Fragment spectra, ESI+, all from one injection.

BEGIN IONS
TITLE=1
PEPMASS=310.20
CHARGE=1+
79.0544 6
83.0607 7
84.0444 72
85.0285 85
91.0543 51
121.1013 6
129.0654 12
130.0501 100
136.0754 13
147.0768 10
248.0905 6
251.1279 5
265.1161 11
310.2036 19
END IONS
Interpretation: Level 3: CAR 10:3 | C17H27NO4 | [M+H]+. RT 275 s.

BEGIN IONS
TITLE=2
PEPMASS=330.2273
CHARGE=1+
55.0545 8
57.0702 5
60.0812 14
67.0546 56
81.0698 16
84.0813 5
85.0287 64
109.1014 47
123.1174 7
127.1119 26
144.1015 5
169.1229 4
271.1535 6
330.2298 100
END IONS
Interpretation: CAR 10:1;O, C17H31NO5, [M+H]+; acylcarnitine by its class-specific fragments. RT 277 s.

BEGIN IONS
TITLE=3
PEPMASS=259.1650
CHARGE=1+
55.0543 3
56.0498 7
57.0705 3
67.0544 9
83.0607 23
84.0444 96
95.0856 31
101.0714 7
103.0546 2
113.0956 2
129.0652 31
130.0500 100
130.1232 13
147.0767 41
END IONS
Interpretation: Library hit: Gln-C7:0; C12H22N2O4; [M+H]+; CCCCCCC(=O)NC(CCC(N)=O)C(=O)O. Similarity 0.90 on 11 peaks. RT 262 s.

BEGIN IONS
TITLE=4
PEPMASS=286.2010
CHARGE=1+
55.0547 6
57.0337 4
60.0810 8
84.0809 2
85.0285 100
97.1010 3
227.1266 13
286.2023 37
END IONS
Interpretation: Lipid CAR 8:1 (C15H27NO4, [M+H]+), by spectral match. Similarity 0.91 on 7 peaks. RT 276 s.

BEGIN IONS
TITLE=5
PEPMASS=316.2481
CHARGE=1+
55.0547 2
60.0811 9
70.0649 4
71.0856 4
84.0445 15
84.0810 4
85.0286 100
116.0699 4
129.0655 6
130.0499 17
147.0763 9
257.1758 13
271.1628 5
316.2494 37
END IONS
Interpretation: Lipid: CAR 10:0 (C17H33NO4, [M+H]+). RT 270 s.

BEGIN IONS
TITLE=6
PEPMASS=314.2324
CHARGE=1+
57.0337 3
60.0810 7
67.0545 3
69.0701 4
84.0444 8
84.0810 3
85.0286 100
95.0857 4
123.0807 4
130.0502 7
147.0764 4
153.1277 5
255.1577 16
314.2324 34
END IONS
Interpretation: acylcarnitine; CAR 10:1; C17H31NO4; [M+H]+. RT 271 s.

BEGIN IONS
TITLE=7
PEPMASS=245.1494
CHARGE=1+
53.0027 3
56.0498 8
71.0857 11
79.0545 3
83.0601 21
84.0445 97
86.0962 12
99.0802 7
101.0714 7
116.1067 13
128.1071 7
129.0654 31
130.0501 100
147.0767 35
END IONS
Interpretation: C11H20N2O4, [M+H]+, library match (level 2). SMILES CCCCCC(=O)NC(CCC(N)=O)C(=O)O. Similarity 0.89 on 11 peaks. RT 270 s.

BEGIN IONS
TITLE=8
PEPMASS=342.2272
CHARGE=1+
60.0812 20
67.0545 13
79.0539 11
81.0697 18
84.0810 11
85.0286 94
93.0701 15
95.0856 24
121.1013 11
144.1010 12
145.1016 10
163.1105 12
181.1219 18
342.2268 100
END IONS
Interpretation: Fragments are those of a acylcarnitine. Mass fits CAR 11:2;O, C18H31NO5, as [M+H]+. RT 277 s.

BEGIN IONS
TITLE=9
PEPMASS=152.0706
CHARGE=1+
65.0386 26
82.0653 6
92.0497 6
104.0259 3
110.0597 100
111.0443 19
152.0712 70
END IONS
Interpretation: Level 2: Acetaminophen | C8H9NO2 | [M+H]+ | CC(=O)Nc1ccc(O)cc1 Alternative with the same formula: 2-Acetamidophenol (CC(=O)Nc1ccccc1O). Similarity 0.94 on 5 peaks. RT 38 s.

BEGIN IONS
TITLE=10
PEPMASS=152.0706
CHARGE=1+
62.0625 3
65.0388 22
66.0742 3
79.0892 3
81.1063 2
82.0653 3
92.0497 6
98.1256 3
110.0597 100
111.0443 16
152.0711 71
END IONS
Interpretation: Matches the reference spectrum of Acetaminophen. Formula C8H9NO2, ion [M+H]+, structure CC(=O)Nc1ccc(O)cc1. Ambiguous: 3-Acetamidophenol (CC(=O)Nc1cccc(O)c1) fits too. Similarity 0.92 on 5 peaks. RT 5 s.

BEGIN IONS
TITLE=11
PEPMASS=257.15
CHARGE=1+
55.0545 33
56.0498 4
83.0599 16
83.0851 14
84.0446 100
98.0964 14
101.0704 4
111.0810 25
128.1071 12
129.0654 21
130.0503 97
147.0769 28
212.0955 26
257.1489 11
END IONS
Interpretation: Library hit: CCCCC=CC(=O)NC(CCC(N)=O)C(=O)O; C12H20N2O4; [M+H]+. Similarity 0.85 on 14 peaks. RT 263 s.

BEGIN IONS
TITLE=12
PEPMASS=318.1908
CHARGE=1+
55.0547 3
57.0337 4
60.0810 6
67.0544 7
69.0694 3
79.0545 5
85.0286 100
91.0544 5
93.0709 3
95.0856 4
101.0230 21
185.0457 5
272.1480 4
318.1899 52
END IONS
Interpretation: CAR 8:1;O2, C15H27NO6, [M+H]+; acylcarnitine by its class-specific fragments. The places of the oxygens and of any double bond are not determined. RT 280 s.

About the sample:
Organism or sample type: Homo sapiens
Mass spectrometer: Q Exactive
Clinical group: resistant hypertension patients
Extract: chloroform/methanol/water (1:3:1)
Method: pHILIC, Q Exactive, positive mode MS/MS
Material: urine
Smoking: NonSmoker
Dataset: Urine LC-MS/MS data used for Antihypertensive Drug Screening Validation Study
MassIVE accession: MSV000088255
